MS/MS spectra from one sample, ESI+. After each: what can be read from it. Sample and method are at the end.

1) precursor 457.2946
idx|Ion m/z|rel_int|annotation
1|457.2939|999|C28H41O5+ precursor
2|301.1791|757|C19H25O3+
3|439.2862|484|C28H39O4+ (loss of H2O)
4|83.0497|342|C5H7O+
5|127.0754|322|C7H11O2+
6|283.1693|243|C19H23O2+
7|421.2729|218|C28H37O3+ (loss of 2 H2O)
8|299.1642|188|C19H23O3+
9|265.1577|161|C19H21O+
10|331.2299|155|
11|191.1063|127|C12H15O2+
12|69.0342|123|C4H5O+
13|281.1544|110|C19H21O2+
14|403.2616|102|C28H35O2+ (loss of 3 H2O)
What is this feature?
Ion formula C28H41O5+; adduct and structure open. tR 249 s.

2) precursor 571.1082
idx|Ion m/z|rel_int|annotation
1|419.0604|999|C19H15O11+
2|333.0597|250|C16H13O8+
3|571.1075|233|C27H23O14+ precursor
4|485.1079|127|C24H21O11+ (loss of C3H2O3)
5|467.0964|113|C24H19O10+
6|123.0443|99|C7H7O2+
7|401.0490|71|C19H13O10+
8|287.0542|64|C15H11O6+
9|439.1041|49|C23H19O9+
10|553.0993|49|C27H21O13+ (loss of H2O)
11|315.0511|49|C16H11O7+
12|269.0453|44|C15H9O5+
13|375.0734|27|
14|421.0892|19|
What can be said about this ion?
Precursor ion composition C27H23O14+; no structure assigned. tR 267 s.

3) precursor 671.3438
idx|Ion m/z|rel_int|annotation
1|671.3431|999|C38H47N4O7+ precursor
2|204.1019|579|C12H14NO2+
3|275.1754|579|C16H23N2O2+
4|525.3080|412|C29H41N4O5+
5|305.1857|367|C17H25N2O3+
6|234.1124|278|C13H16NO3+
7|147.0443|141|C9H7O2+
8|507.2960|141|C29H39N4O4+
9|495.2961|115|C28H39N4O4+
10|177.0547|97|C10H9O3+
11|203.1189|73|C12H15N2O+
12|233.1283|72|C13H17N2O2+
13|129.1389|64|C7H17N2+
14|337.1019|56|
Identity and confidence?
Ion C38H47N4O7+, likely [M+H]+ of C38H46N4O7; structure open. tR 293 s.
Candidates for C38H46N4O7 [M+H]+, with the chance of each: COc1cc(C=CC(=O)NCCCN(CCCCNCCCNC(=O)C=Cc2ccc(O)cc2)C(=O)C=Cc2ccc(O)cc2)ccc1O (in silico) 9% | COc1cc(C=CC(=O)N(CCCCNCCCNC(=O)C=Cc2ccc(O)cc2)CCCNC(=O)C=Cc2ccc(O)cc2)ccc1O (in silico) 6% | none of these 85%

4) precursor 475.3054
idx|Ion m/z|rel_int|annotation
1|301.1795|999|C19H25O3+
2|457.2943|520|C28H41O5+ (loss of H2O)
3|475.3040|161|C28H43O6+ precursor
4|249.1481|156|C15H21O3+
5|439.2840|150|C28H39O4+ (loss of 2 H2O)
6|283.1686|91|C19H23O2+
7|83.0495|75|C5H7O+
8|209.1523|62|
9|421.2723|61|C28H37O3+ (loss of 3 H2O)
10|329.2112|56|C21H29O3+
11|331.2266|48|C21H31O3+
12|127.0754|48|C7H11O2+
13|231.1379|42|C15H19O2+
14|371.2220|41|C23H31O4+
Identity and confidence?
Ion formula C28H43O6+; adduct and structure open. tR 249 s.

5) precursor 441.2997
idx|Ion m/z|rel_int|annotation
1|329.2108|999|C21H29O3+
2|441.2994|782|C28H41O4+ precursor
3|311.2002|531|C21H27O2+
4|173.1324|405|C13H17+
5|111.0807|315|C7H11O+
6|423.2890|218|C28H39O3+ (loss of H2O)
7|301.1796|190|C19H25O3+
8|83.0860|180|C6H11+
9|353.2107|163|C23H29O3+ (loss of C5H12O)
10|331.2267|124|C21H31O3+
11|371.2204|114|C23H31O4+ (loss of C5H10)
12|283.1691|97|C19H23O2+
13|293.1897|90|C21H25O+
14|113.0963|79|C7H13O+
Which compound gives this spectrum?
Ion formula C28H41O4+; adduct and structure open. tR 279 s.

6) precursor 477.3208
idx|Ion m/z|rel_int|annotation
1|301.1795|999|C19H25O3+
2|459.3101|426|C28H43O5+ (loss of H2O)
3|441.3005|241|C28H41O4+ (loss of 2 H2O)
4|113.0963|239|C7H13O+
5|357.2050|222|
6|95.0860|213|C7H11+
7|179.1426|200|C12H19O+
8|329.2116|196|C21H29O3+
9|157.1220|169|C9H17O2+
10|423.2875|143|
11|139.1118|131|C9H15O+
12|283.1699|96|
13|353.2104|93|
14|477.3204|88|C28H45O6+ precursor
Which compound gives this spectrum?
Ion formula C28H45O6+; adduct and structure open. tR 279 s.

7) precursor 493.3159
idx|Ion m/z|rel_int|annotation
1|301.1794|999|C19H25O3+
2|457.2941|467|C28H41O5+ (loss of 2 H2O)
3|129.0911|280|C7H13O2+
4|329.2109|235|C21H29O3+
5|249.1474|179|
6|439.2843|173|C28H39O4+ (loss of 3 H2O)
7|475.3056|112|C28H43O6+ (loss of H2O)
8|209.1539|103|C13H21O2+
9|283.1695|89|
10|299.1641|73|
11|85.0653|68|C5H9O+
12|331.2265|63|C21H31O3+
13|83.0497|59|C5H7O+
14|421.2737|53|C28H37O3+ (loss of H8O4)
What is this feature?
Ion formula C28H45O7+; adduct and structure open. tR 249 s.

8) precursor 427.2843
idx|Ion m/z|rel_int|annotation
1|427.2838|999|C27H39O4+ precursor
2|409.2737|511|C27H37O3+ (loss of H2O)
3|69.0706|422|C5H9+
4|331.2257|391|C21H31O3+ (loss of C6H8O)
5|353.2112|234|C23H29O3+ (loss of C4H10O)
6|313.2157|230|C21H29O2+
7|97.0652|212|C6H9O+
8|329.2108|170|C21H29O3+ (loss of C6H10O)
9|371.2212|166|C23H31O4+ (loss of C4H8)
10|249.1477|158|C15H21O3+
11|265.1586|156|C19H21O+
12|301.1797|150|C19H25O3+
13|99.0807|148|C6H11O+
14|255.1743|133|
What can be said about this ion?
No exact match. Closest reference: Ecdysterone, CC(C)(O)CCC(O)C(C)(O)C1CCC2(O)C3=C(CCC12C)C1(C)CC(O)C(O)CC1C(=O)C3 ([M+H-2H2O]+ 445.2949), shifted by -18.0106 (-H2O). Ion formula C27H39O4+. The formula is firmer than the structure. tR 264 s.

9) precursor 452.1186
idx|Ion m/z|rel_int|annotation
1|417.0815|999|C20H17O10+ (loss of H2O + NH3)
2|313.0702|392|C17H13O6+
3|285.0753|269|C16H13O5+
4|373.0934|150|C19H17O8+ (loss of CH5NO3)
5|337.0778|106|C12H17O11+
6|181.0490|98|C9H9O4+
7|151.0387|92|C8H7O3+
8|271.0585|77|
9|188.9065|42|
10|333.6965|41|
11|82.8815|33|
12|50.9532|28|
Annotation?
Ion C20H22NO11+, likely [M+NH4]+ of C20H18O11; structure open. tR 298 s.

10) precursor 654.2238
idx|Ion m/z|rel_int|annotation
1|163.0389|999|C9H7O3+
2|457.1326|403|C20H25O12+
3|295.0801|106|C14H15O7+
4|337.1153|77|
5|325.0889|65|
6|277.0725|59|
7|337.1500|58|C14H25O9+
8|286.9361|49|CH3O17+
9|473.6894|48|
10|611.3964|43|
11|154.1499|40|
12|82.8856|39|
13|60.0116|38|
14|80.0094|34|
Which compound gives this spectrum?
Ion C26H40NO18+, likely [M+NH4]+ of C26H36O18; structure open. tR 177 s.

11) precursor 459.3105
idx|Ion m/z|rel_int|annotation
1|459.3102|999|C28H43O5+ precursor
2|371.2213|815|C23H31O4+ (loss of C5H12O)
3|329.2109|577|C21H29O3+
4|441.2997|503|C28H41O4+ (loss of H2O)
5|347.2215|410|C21H31O4+
6|301.1798|391|C19H25O3+
7|311.2001|337|C21H27O2+
8|357.2056|326|C22H29O4+
9|179.1429|304|C12H19O+
10|111.0807|212|C7H11O+
11|113.0963|129|C7H13O+
12|219.1378|121|
13|173.1325|113|
14|423.2881|92|C28H39O3+ (loss of 2 H2O)
Best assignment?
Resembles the [M+H-2H2O]+ spectrum of Ecdysterone (CC(C)(O)CCC(O)C(C)(O)C1CCC2(O)C3=CC(=O)C4CC(O)C(O)CC4(C)C3CCC12C, m/z 445.2949); the precursor differs by +CH2. Ion formula C28H43O5+. The link is tentative. May be an in-source fragment of scan 6. tR 278 s.

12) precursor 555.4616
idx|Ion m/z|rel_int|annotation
1|163.1480|999|C12H19+
2|181.1586|665|C12H21O+
3|555.4549|656|
4|83.0861|647|C6H11+
5|265.2524|626|C18H33O+
6|81.0704|588|C6H9+
7|95.0859|538|C7H11+
8|97.1016|531|C7H13+
9|121.1013|462|C9H13+
10|69.0705|404|C5H9+
11|109.1015|293|C8H13+
12|107.0859|288|C8H11+
13|255.1948|271|C15H27O3+
14|445.4037|269|C30H53O2+
Annotation?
Ion C33H63O6+, likely [M+H]+ of C33H62O6; structure open. tR 500 s.
Candidates for C33H62O6 [M+H]+, with the chance of each: CCCCCCCCC=CCCCCCCCC(=O)OCCCCCCCCCCCC(=O)OCC(O)CO (in silico) 14% | none of these 86%

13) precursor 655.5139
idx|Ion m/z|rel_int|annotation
1|163.1480|999|C12H19+
2|365.3046|732|C23H41O3+
3|181.1584|728|C12H21O+
4|149.1324|706|C11H17+
5|81.0704|675|C6H9+
6|83.0860|623|C6H11+
7|167.1429|532|C11H19O+
8|121.1013|514|C9H13+
9|347.2937|436|C23H39O2+
10|379.3203|425|C24H43O3+
11|95.0859|386|C7H11+
12|107.0857|371|C8H11+
13|97.1015|355|C7H13+
14|655.5120|330|C38H71O8+ precursor
What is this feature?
Ion C38H71O8+, likely [M+H]+ of C38H70O8; structure open. tR 476 s.

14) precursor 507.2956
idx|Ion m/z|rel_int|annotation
1|303.1957|999|C19H27O3+
2|169.0859|793|C9H13O3+
3|471.2756|482|C28H39O6+ (loss of 2 H2O)
4|249.1482|375|C15H21O3+
5|453.2638|360|C28H37O5+ (loss of 3 H2O)
6|173.0962|312|C12H13O+
7|143.0703|293|C7H11O3+
8|435.2538|260|C28H35O4+ (loss of H8O4)
9|285.1846|252|C19H25O2+
10|283.1696|250|C19H23O2+
11|329.2109|240|C21H29O3+
12|265.1589|235|C19H21O+
13|209.1173|208|C12H17O3+
14|489.2844|193|C28H41O7+ (loss of H2O)
Best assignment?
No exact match. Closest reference: Cyasterone, CC1OC(=O)C(C)C1CC(O)C(C)(O)C1CCC2(O)C3=CC(=O)C4CC(O)C(O)CC4(C)C3CCC12C ([M+H]+ 521.3109), shifted by -14.0157 (-CH2). So [M+H]+ of C28H42O8. The scaffold is a hypothesis. tR 277 s.

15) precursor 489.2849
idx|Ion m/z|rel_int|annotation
1|301.1795|999|C19H25O3+
2|283.1692|782|C19H23O2+
3|471.2741|726|C28H39O6+ (loss of H2O)
4|489.2836|691|C28H41O7+ precursor
5|453.2633|471|C28H37O5+ (loss of 2 H2O)
6|169.0859|436|C9H13O3+
7|303.1953|327|C19H27O3+
8|329.2109|321|C21H29O3+
9|265.1586|251|C19H21O+
10|435.2522|239|C28H35O4+ (loss of 3 H2O)
11|143.0703|218|C7H11O3+
12|281.1535|136|C19H21O2+
13|225.1277|114|C16H17O+
14|173.0962|113|C12H13O+
Which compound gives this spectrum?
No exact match. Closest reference: Cyasterone, CC1OC(=O)C(C)C1CC(O)C(C)(O)C1CCC2(O)C3=CC(=O)C4CC(O)C(O)CC4(C)C3CCC12C ([M+H-H2O]+ 503.3003), shifted by -14.0157 (-CH2). That gives C28H41O7+. The link is tentative. Co-elutes with scan 14, which gives this ion as a fragment: possibly formed in the source. tR 277 s.

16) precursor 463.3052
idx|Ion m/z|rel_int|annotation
1|301.1795|999|C19H25O3+
2|445.2940|475|C27H41O5+ (loss of H2O)
3|99.0807|408|C6H11O+
4|409.2754|311|C27H37O3+ (loss of 3 H2O)
5|427.2844|305|C27H39O4+ (loss of 2 H2O)
6|165.1270|230|C11H17O+
7|283.1695|157|
8|125.0962|153|C8H13O+
9|371.2206|150|
10|81.0705|138|C6H9+
11|329.2121|133|C21H29O3+
12|337.1483|102|
13|463.3063|102|C27H43O6+ precursor
14|303.1956|90|C19H27O3+
Which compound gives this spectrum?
C27H44O7, seen as [M+H-H2O]+. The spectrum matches Ecdysterone, CC(C)(O)CCC(O)C(C)(O)C1CCC2(O)C3=CC(=O)C4CC(O)C(O)CC4(C)C3CCC12C (MSI level 2). tR 263 s.

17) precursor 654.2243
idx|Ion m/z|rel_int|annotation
1|163.0388|999|C9H7O3+
2|457.1333|335|C20H25O12+
3|295.0811|112|C14H15O7+
4|325.0913|64|C15H17O8+
5|277.0715|55|C14H13O6+
6|97.0288|14|
7|337.1633|13|
8|85.0288|12|
9|127.0391|12|
10|337.1287|10|
11|547.7805|10|
Annotation?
Ion C26H40NO18+, likely [M+NH4]+ of C26H36O18; structure open. tR 116 s.

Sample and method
Organism or sample type: Siderasis fuscata
Mass spectrometer: Orbitrap Fusion
Material: stem
Setting: botanical garden, adult live plants
Project: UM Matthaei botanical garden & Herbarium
